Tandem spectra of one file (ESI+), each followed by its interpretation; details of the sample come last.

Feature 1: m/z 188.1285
peaks = {138.0915: (999, "C8H12NO+"), 170.1175: (668, "C9H16NO2+"), 86.0965: (445, "C5H12N+"), 110.0965: (408, "C7H12N+"), 84.0809: (384, "C5H10N+"), 156.1019: (379, "C8H14NO2+"), 140.1089: 145, 139.0949: 128, 129.1025: 115, 125.0976: 111, 110.0613: 102, 83.0857: (98, "C6H11+"), 142.1230: (97, "C8H16NO+"), 171.1206: 95, 69.0702: (89, "C5H9+"), 134.0366: 79, 125.0325: 78, 107.0868: (78, "C8H11+"), 135.0823: 77, 88.0224: 74, 96.0818: (72, "C6H10N+"), 97.1022: (68, "C7H13+"), 95.0865: (68, "C7H11+"), 93.0707: (67, "C7H9+"), 153.0930: 67, 72.0816: (59, "C4H10N+"), 70.0659: (58, "C4H8N+"), 124.1137: 54, 55.0551: (52, "C4H7+"), 96.0453: (50, "C5H6NO+"), 157.1073: 48, 87.1007: 47}
Assignment: Ion C9H18NO3+, likely [M+H]+ of C9H17NO3; structure open. (p = 0.84). Retention time: 133 s.

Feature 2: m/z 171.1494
peaks = {86.0965: (999, "C5H12N+"), 109.1013: (950, "C8H13+"), 171.1492: (886, "C9H19N2O+ (precursor)"), 89.0709: (791, "C3H9N2O+"), 72.0446: (539, "C3H6NO+"), 67.0546: (483, "C5H7+"), 154.1227: (424, "C9H16NO+"), 150.0142: 352, 143.1199: 320, 148.9771: 287, 122.0193: 216, 83.0857: (213, "C6H11+"), 75.0555: (209, "C2H7N2O+"), 69.0708: (185, "C5H9+"), 130.9665: 146, 137.0964: 115, 55.0547: (111, "C4H7+"), 56.0499: (109, "C3H6N+"), 155.1090: 109, 95.0855: (109, "C7H11+"), 72.0810: (83, "C4H10N+"), 119.0872: 81, 84.0816: (78, "C5H10N+"), 93.0708: (72, "C7H9+"), 87.1008: 69, 81.0707: (69, "C6H9+"), 91.0552: (67, "C7H7+"), 87.0561: (66, "C3H7N2O+"), 125.9629: 64, 125.0979: 61, 70.0659: (61, "C4H8N+"), 111.0817: (60, "C7H11O+"), 107.9517: 60, 128.1088: 56, 107.0867: (50, "C8H11+"), 132.0053: 45}
Assignment: Ion C9H19N2O+, likely [M+H]+ of C9H18N2O; structure open. (p = 0.91). Retention time: 136 s.

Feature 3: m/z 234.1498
peaks = {234.1486: (999, "C14H20NO2+ (precursor)"), 216.1382: (273, "C14H18NO+"), 192.1383: (245, "C12H18NO+"), 176.1071: (212, "C11H14NO+"), 148.0758: (212, "C9H10NO+"), 217.1070: 177, 173.0809: 105, 155.0703: 74, 59.0495: (72, "C3H7O+"), 188.1071: (50, "C12H14NO+"), 111.0442: (47, "C6H7O2+"), 217.1447: (44, "C14H19NO+•"), 201.1144: (44, "C13H15NO+•"), 150.0913: (42, "C9H12NO+"), 86.0965: (40, "C5H12N+"), 192.1026: (39, "C11H14NO2+"), 193.1420: 37, 190.1226: (36, "C12H16NO+"), 137.0854: 35, 177.1129: 34, 120.0809: (28, "C8H10N+"), 147.0697: 28, 218.1143: 28, 164.1092: 28, 149.0795: 27, 164.0712: (26, "C9H10NO2+"), 163.0991: 26, 162.0934: 23, 70.0655: (21, "C4H8N+"), 129.1025: 19, 84.0810: (18, "C5H10N+"), 191.1326: 18, 204.1035: (18, "C12H14NO2+"), 178.1228: (17, "C11H16NO+"), 199.0971: 17, 129.0565: 16}
Assignment: The ion is C14H20NO2+. (p = 1.00). Retention time: 142 s.

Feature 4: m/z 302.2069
peaks = {86.0965: (999, "C5H12N+"), 143.1180: (753, "C7H15N2O+"), 180.1020: 746, 120.0809: (286, "C8H10N+"), 84.0808: (258, "C5H10N+"), 128.0708: (252, "C6H10NO2+"), 72.0810: (220, "C4H10N+"), 124.0759: (217, "C7H10NO+"), 129.1024: (204, "C6H13N2O+"), 257.1281: 199, 171.1156: (183, "C13H15+"), 132.1036: 144, 70.0655: (140, "C4H8N+"), 243.1126: 138, 146.1177: (135, "C7H16NO2+"), 240.1018: 116, 285.1850: 105, 285.1284: 100, 136.0758: (90, "C8H10NO+"), 110.0714: (80, "C5H8N3+"), 82.0654: (68, "C5H8N+"), 181.1054: 68, 267.1743: 66, 144.1215: 62, 130.0864: (62, "C6H12NO2+"), 107.0856: (57, "C8H11+"), 126.0221: 54, 203.0848: 53, 133.1034: 52, 145.1031: 50, 95.0864: (50, "C7H11+"), 157.1019: (50, "C12H13+"), 81.0707: (50, "C6H9+"), 87.1007: 49, 159.0938: 44, 93.0709: (41, "C7H9+")}
Assignment: Ion C14H28N3O4+, likely [M+H]+ of C14H27N3O4; structure open. (p = 0.97). Retention time: 148 s.

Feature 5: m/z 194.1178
peaks = {194.1177: (999, "C11H16NO2+ (precursor)"), 135.0442: (330, "C8H7O2+"), 138.1279: (307, "C9H16N+"), 124.1122: (177, "C8H14N+"), 166.1225: (133, "C10H16NO+"), 152.1089: 131, 97.1012: (130, "C7H13+"), 58.0655: (98, "C3H8N+"), 93.0698: (96, "C7H9+"), 55.0547: (92, "C4H7+"), 149.0962: (72, "C10H13O+"), 182.0678: 72, 81.0699: (58, "C6H9+"), 108.0820: (55, "C7H10N+"), 69.0701: (53, "C5H9+"), 191.0710: 50, 107.0491: (49, "C7H7O+"), 111.0555: 49, 121.1029: 45, 131.0858: (44, "C10H11+"), 107.0854: (43, "C8H11+"), 105.0708: (38, "C8H9+"), 124.0771: 37, 157.0627: 37, 139.1331: 37, 109.0658: (36, "C7H9O+"), 110.0611: (35, "C6H8NO+"), 98.0610: (34, "C5H8NO+"), 79.0551: (34, "C6H7+"), 56.9657: 31, 136.0496: 30, 91.0550: (30, "C7H7+"), 95.0865: (29, "C7H11+"), 147.1186: 26, 177.0936: 26, 133.1032: 25}
Assignment: The ion is C11H16NO2+. (p = 0.98). Retention time: 157 s.

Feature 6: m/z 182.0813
peaks = {164.0704: (999, "C9H10NO2+"), 136.0759: (926, "C8H10NO+"), 113.9638: 161, 165.0741: 141, 131.9743: 93, 137.0794: 85}
Assignment: The ion is C9H12NO3+. (p = 0.99). Retention time: 159 s.

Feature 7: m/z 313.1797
peaks = {267.1738: (999, "C19H23O+"), 173.0961: (606, "C12H13O+"), 268.1772: 261, 211.1118: (235, "C15H15O+"), 143.0856: (176, "C11H11+"), 313.1796: (130, "C20H25O3+ (precursor)"), 95.0855: (123, "C7H11+"), 197.0962: (119, "C14H13O+"), 145.1013: (111, "C11H13+"), 161.0961: (109, "C11H13O+"), 187.1119: (103, "C13H15O+"), 249.1637: (99, "C19H21+"), 133.1013: (84, "C10H13+"), 174.0996: 82, 199.1120: (78, "C14H15O+"), 225.1273: (78, "C16H17O+"), 86.0965: 72, 131.0857: (69, "C10H11+"), 209.1328: (65, "C16H17+"), 147.0804: (64, "C10H11O+"), 81.0700: (64, "C6H9+"), 155.0856: (59, "C12H11+"), 269.1890: (59, "C19H25O+"), 185.0962: (58, "C13H13O+"), 119.0856: (57, "C9H11+"), 195.1168: (53, "C15H15+"), 107.0856: (50, "C8H11+"), 212.1166: 48, 181.1010: (47, "C14H13+"), 70.0654: 46, 124.0757: 45, 295.1688: (41, "C20H23O2+")}
Assignment: The ion is C20H25O3+. (p = 1.00). Retention time: 169 s.

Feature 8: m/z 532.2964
peaks = {126.0220: (999, "C2H8NO3S+"), 86.0964: (721, "C5H12N+"), 335.2361: (693, "C24H31O+"), 460.2512: (339, "C26H38NO4S+"), 208.0638: (332, "C7H14NO4S+"), 70.0654: (290, "C4H8N+"), 478.2625: (281, "C26H40NO5S+"), 317.2260: (269, "C24H29+"), 72.0810: (262, "C4H10N+"), 336.2397: 248, 353.2467: (203, "C24H33O2+"), 227.1467: (167, "C13H23OS+"), 120.0822: 141, 211.1482: (138, "C16H19+"), 209.1324: (125, "C16H17+"), 461.2564: 124, 253.1590: (123, "C18H21O+"), 235.1476: (119, "C18H19+"), 159.0936: 112, 197.1322: (107, "C15H17+"), 95.0855: (104, "C7H11+"), 479.2680: 99, 225.1636: (95, "C17H21+"), 255.2112: (94, "C19H27+"), 159.1189: 92, 199.1482: (90, "C15H19+"), 157.1033: 89, 145.1013: (87, "C11H13+"), 171.1166: (84, "C13H15+"), 496.2720: (81, "C26H42NO6S+"), 271.2057: (80, "C19H27O+"), 136.0758: (78, "C8H10NO+"), 102.0915: (77, "C5H12NO+"), 116.0722: 75, 121.1013: (74, "C9H13+"), 196.0276: (73, "C5H10NO5S+")}
Assignment: Ion C26H46NO8S+, likely [M+H]+ of C26H45NO8S; structure open. (p = 0.92). Retention time: 171 s.
Candidates for C26H45NO8S [M+H]+, with the chance of each: CC(CCC(=O)NCCS(=O)(=O)O)C1CCC2(O)C3C(O)CC4CC(O)CC(O)C4(C)C3CCC12C (0.04) | CC(CCC(=O)NCCS(=O)(=O)O)C1CCC2C3C(O)C(O)C4CC(O)CCC4(C)C3CC(O)C12C (in silico) (0.03) | CC(CCC(=O)NCCS(=O)(=O)O)C1C(O)CC2C3C(O)C(O)C4CC(O)CCC4(C)C3CCC21C (in silico) (0.03) | other (0.90)

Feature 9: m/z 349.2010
peaks = {315.1946: 999, 289.1790: (774, "C18H25O3+"), 349.2008: (595, "C20H29O5+ (precursor)"), 269.1895: (520, "C19H25O+"), 297.1841: 457, 331.1901: (417, "C20H27O4+"), 267.1736: (416, "C19H23O+"), 303.1943: (403, "C19H27O3+"), 243.1739: (388, "C17H23O+"), 333.2049: 386, 91.0541: (361, "C7H7+"), 81.0700: (339, "C6H9+"), 285.1840: (315, "C19H25O2+"), 313.1796: (302, "C20H25O3+"), 95.0854: (293, "C7H11+"), 225.1642: (284, "C17H21+"), 107.0855: (276, "C8H11+"), 251.1791: (258, "C19H23+"), 133.1013: (253, "C10H13+"), 215.1794: (250, "C16H23+"), 287.1997: (233, "C19H27O2+"), 304.1903: 221, 147.0824: 205, 145.1013: (204, "C11H13+"), 233.1168: (200, "C14H17O3+"), 290.1825: 198, 119.0856: (184, "C9H11+"), 86.0964: 174, 159.1190: 172, 147.1169: (170, "C11H15+"), 121.1027: 170, 209.1330: 164, 105.0711: (163, "C8H9+"), 257.1938: 160, 332.1916: 158, 157.1033: 155}
Assignment: Formula only (level 4): ion C20H29O5+; adduct uncertain. Retention time: 174 s.

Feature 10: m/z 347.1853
peaks = {283.1684: (999, "C19H23O2+"), 313.1789: 625, 329.1745: (619, "C20H25O4+"), 331.1904: 462, 225.1274: (376, "C16H17O+"), 267.1737: (331, "C19H23O+"), 289.1788: (268, "C18H25O3+"), 284.1720: 266, 209.1326: (233, "C16H17+"), 295.1688: 221, 203.1067: (196, "C13H15O2+"), 347.1848: (176, "C20H27O5+ (precursor)"), 59.0495: (171, "C3H7O+"), 330.1825: (170, "C20H26O4+•"), 285.1838: (164, "C19H25O2+"), 265.1626: 152, 147.0804: (150, "C10H11O+"), 311.1683: 146, 301.1788: (144, "C19H25O3+"), 107.0855: (139, "C8H11+"), 95.0854: (131, "C7H11+"), 329.2138: 130, 243.1738: (123, "C17H23O+"), 145.1012: (115, "C11H13+"), 159.1167: (113, "C12H15+"), 303.1946: (106, "C19H27O3+"), 119.0857: (104, "C9H11+"), 131.0856: (103, "C10H11+"), 157.1011: (101, "C12H13+"), 81.0699: (98, "C6H9+"), 147.1169: (98, "C11H15+"), 249.1637: (98, "C19H21+"), 225.1672: 86, 133.1012: (84, "C10H13+"), 105.0711: (83, "C8H9+"), 161.0959: (83, "C11H13O+")}
Assignment: The ion is C20H27O5+. (p = 1.00). Retention time: 175 s.

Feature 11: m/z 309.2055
peaks = {81.0700: (999, "C6H9+"), 107.0867: (915, "C8H11+"), 265.1626: 841, 59.0495: (792, "C3H7O+"), 95.0865: (694, "C7H11+"), 157.1013: (682, "C12H13+"), 93.0698: (680, "C7H9+"), 291.1999: 668, 99.0805: (601, "C6H11O+"), 119.0871: 587, 131.0873: 584, 145.1012: (570, "C11H13+"), 121.1012: (565, "C9H13+"), 105.0698: (535, "C8H9+"), 125.0963: (490, "C8H13O+"), 69.0702: (480, "C5H9+"), 67.0545: (479, "C5H7+"), 83.0857: (476, "C6H11+"), 245.1531: (475, "C16H21O2+"), 135.0823: 472, 133.1014: (469, "C10H13+"), 159.1168: (443, "C12H15+"), 147.0461: 434, 273.1847: (432, "C18H25O2+"), 91.0541: (425, "C7H7+"), 175.1118: (420, "C12H15O+"), 147.1190: 408, 123.0806: (395, "C8H11O+"), 227.1436: (373, "C16H19O+"), 97.1014: (354, "C7H13+"), 109.1013: (349, "C8H13+"), 199.9932: 344, 97.0659: (343, "C6H9O+"), 79.0545: (335, "C6H7+"), 143.0874: 335, 109.0650: (325, "C7H9O+")}
Assignment: The ion is C18H29O4+. (p = 0.99). Retention time: 180 s.

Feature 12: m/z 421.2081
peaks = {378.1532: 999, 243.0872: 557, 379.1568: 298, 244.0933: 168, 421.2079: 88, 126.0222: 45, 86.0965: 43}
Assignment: No confident match or formula. Retention time: 184 s.

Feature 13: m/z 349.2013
peaks = {349.2005: (999, "C20H29O5+ (precursor)"), 331.1898: (872, "C20H27O4+"), 303.1944: (720, "C19H27O3+"), 289.1790: (598, "C18H25O3+"), 285.1841: (479, "C19H25O2+"), 224.0917: 360, 243.1741: (360, "C17H23O+"), 267.1737: (349, "C19H23O+"), 225.1636: (311, "C17H21+"), 313.1798: (278, "C20H25O3+"), 332.1929: 241, 263.1635: (236, "C16H23O3+"), 315.1941: 220, 95.0854: (208, "C7H11+"), 131.0704: (203, "C6H11O3+"), 81.0700: (190, "C6H9+"), 147.1170: (184, "C11H15+"), 109.1012: (176, "C8H13+"), 107.0855: (171, "C8H11+"), 269.1894: (166, "C19H25O+"), 145.1013: (164, "C11H13+"), 147.0805: (161, "C10H11O+"), 304.1979: 160, 119.0855: (157, "C9H11+"), 287.2044: 157, 239.1796: (156, "C18H23+"), 126.0220: 155, 257.1934: 154, 199.1484: (151, "C15H19+"), 271.1729: 148, 133.1012: (147, "C10H13+"), 185.1327: (144, "C14H17+"), 159.1166: (141, "C12H15+"), 157.1010: (135, "C12H13+"), 290.1825: 134, 286.1877: 124}
Assignment: The ion is C20H29O5+. (p = 1.00). Retention time: 187 s.

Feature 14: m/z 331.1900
peaks = {147.0805: (999, "C10H11O+"), 267.1737: (400, "C19H23O+"), 313.1789: (244, "C20H25O3+"), 107.0855: (240, "C8H11+"), 331.1898: (145, "C20H27O4+ (precursor)"), 148.0839: 122, 211.1118: (119, "C15H15O+"), 173.0961: (117, "C12H13O+"), 161.0960: (111, "C11H13O+"), 268.1771: 102, 187.1118: (72, "C13H15O+"), 225.1273: (67, "C16H17O+"), 133.1013: (64, "C10H13+"), 314.1822: 60, 95.0855: (52, "C7H11+"), 153.0910: (50, "C9H13O2+"), 269.1892: (49, "C19H25O+"), 145.1014: (46, "C11H13+"), 315.1945: 45, 239.1793: (44, "C18H23+"), 109.1012: (43, "C8H13+"), 285.1842: (43, "C19H25O2+"), 199.1121: (43, "C14H15O+"), 185.0961: (43, "C13H13O+"), 197.0961: (43, "C14H13O+"), 119.0856: (41, "C9H11+")}
Assignment: The ion is C20H27O4+. (p = 1.00). Retention time: 188 s.

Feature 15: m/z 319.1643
peaks = {166.0862: (999, "C9H12NO2+"), 148.0757: (963, "C9H10NO+"), 194.0813: (608, "C10H12NO3+"), 168.1018: (567, "C9H14NO2+"), 150.0913: (439, "C9H12NO+"), 178.0862: (356, "C10H12NO2+"), 108.0807: (290, "C7H10N+"), 126.0914: (259, "C7H12NO+"), 273.1590: (255, "C16H21N2O2+"), 275.1747: (192, "C16H23N2O2+"), 303.1690: 174, 196.0971: (157, "C10H14NO3+"), 301.1534: (152, "C17H21N2O3+"), 167.0897: 113, 136.0759: (111, "C8H10NO+"), 149.0789: 103, 83.0856: (99, "C6H11+"), 195.0849: 80, 124.0758: (68, "C7H10NO+"), 274.1623: 52, 293.1851: 51, 55.0547: (45, "C4H7+"), 176.0706: (41, "C10H10NO2+")}
Assignment: Ion C17H23N2O4+, likely [M+H]+ of C17H22N2O4; structure open. (p = 0.82). Retention time: 192 s.

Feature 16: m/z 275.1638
peaks = {275.1636: (999, "C17H23O3+ (precursor)"), 147.0805: (463, "C10H11O+"), 229.1586: (380, "C16H21O+"), 107.0492: (225, "C7H7O+"), 173.0963: (183, "C12H13O+"), 109.1012: (175, "C8H13+"), 133.0667: 154, 95.0855: (152, "C7H11+"), 159.0805: (143, "C11H11O+"), 121.0650: (100, "C8H9O+"), 150.0916: 86, 121.1012: (85, "C9H13+"), 230.1659: (81, "C16H22O+•"), 107.0856: (66, "C8H11+"), 257.0813: 65, 81.0708: (65, "C6H9+"), 231.1397: (64, "C15H19O2+"), 211.1516: 62, 171.1168: (61, "C13H15+"), 97.0658: (60, "C6H9O+"), 148.0840: 59, 126.0223: 58, 257.1542: (58, "C17H21O2+"), 105.0711: (57, "C8H9+"), 145.1015: (55, "C11H13+"), 131.0872: 52, 113.9651: 51, 109.0658: (50, "C7H9O+"), 133.1031: 44, 213.1670: 41, 169.1035: 40, 119.0870: 40, 67.0550: (39, "C5H7+"), 93.0710: (38, "C7H9+"), 159.1190: 38, 173.1346: 38}
Assignment: The ion is C17H23O3+. (p = 1.00). Retention time: 192 s.

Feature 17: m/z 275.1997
peaks = {95.0855: (999, "C7H11+"), 121.1012: (883, "C9H13+"), 229.1950: (380, "C17H25+"), 107.0856: (373, "C8H11+"), 231.1743: (304, "C16H23O+"), 123.0805: (297, "C8H11O+"), 109.1025: 264, 81.0699: (236, "C6H9+"), 173.1326: (213, "C13H17+"), 139.1121: (184, "C9H15O+"), 167.1066: (167, "C10H15O2+"), 109.0650: (156, "C7H9O+"), 147.0809: (153, "C10H11O+"), 213.1642: (153, "C16H21+"), 93.0709: (148, "C7H9+"), 133.1015: (132, "C10H13+"), 147.1169: (132, "C11H15+"), 107.0492: (120, "C7H7O+"), 229.1601: (116, "C16H21O+"), 135.1170: (106, "C10H15+"), 119.0870: 105, 105.0711: (103, "C8H9+"), 122.1061: 101, 79.0545: (89, "C6H7+"), 97.0659: (87, "C6H9O+"), 230.2015: 84, 257.1936: 82, 96.0900: 81, 131.0872: 80, 145.1031: 77, 123.1184: 73, 113.9651: 71, 159.1191: 69, 67.0551: (66, "C5H7+"), 211.1518: 60, 126.0237: 57}
Assignment: The ion is C18H27O2+. (p = 1.00). Retention time: 198 s.

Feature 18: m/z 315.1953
peaks = {315.1949: (999, "C20H27O3+ (precursor)"), 123.0441: (434, "C7H7O2+"), 147.0806: (330, "C10H11O+"), 269.1892: (265, "C19H25O+"), 253.1946: (207, "C19H25+"), 271.2095: 197, 211.1482: (167, "C16H19+"), 133.0650: (154, "C9H9O+"), 121.1013: (151, "C9H13+"), 299.2047: 149, 109.1012: (141, "C8H13+"), 251.1793: (137, "C19H23+"), 107.0855: (136, "C8H11+"), 268.1773: 134, 147.1169: (122, "C11H15+"), 149.0961: (114, "C10H13O+"), 145.1013: (112, "C11H13+"), 95.0855: (107, "C7H11+"), 133.1013: (104, "C10H13+"), 257.1283: 104, 105.0699: (102, "C8H9+"), 197.1326: (102, "C15H17+"), 159.1168: (88, "C12H15+"), 187.1117: (87, "C13H15O+"), 171.1167: (87, "C13H15+"), 119.0856: (83, "C9H11+"), 131.0856: (83, "C10H11+"), 297.1890: 82, 173.0962: (76, "C12H13O+"), 213.1637: (76, "C16H21+"), 157.1011: (72, "C12H13+"), 161.0959: (69, "C11H13O+"), 193.1226: (66, "C12H17O2+"), 270.1931: 66, 93.0698: (66, "C7H9+"), 169.1012: (65, "C13H13+")}
Assignment: The ion is C20H27O3+. (p = 0.99). Retention time: 201 s.

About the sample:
Species: Mus musculus
MS platform: Q-Exactive
Preparation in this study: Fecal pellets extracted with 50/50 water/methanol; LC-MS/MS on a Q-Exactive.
Medium: high-fat diet
Latitude and longitude as deposited: 32.84 N, 117.26 W
Extract: 50/50 water/methanol
Genotype: LDLR knockout
Dose: 6 weeks
Cage: 6
Time: collection 4
Setting: In chamber
Material: feces
Treatment: intermittent hypoxia (IHH)
Title: Mouse Fecal Metabolites
MassIVE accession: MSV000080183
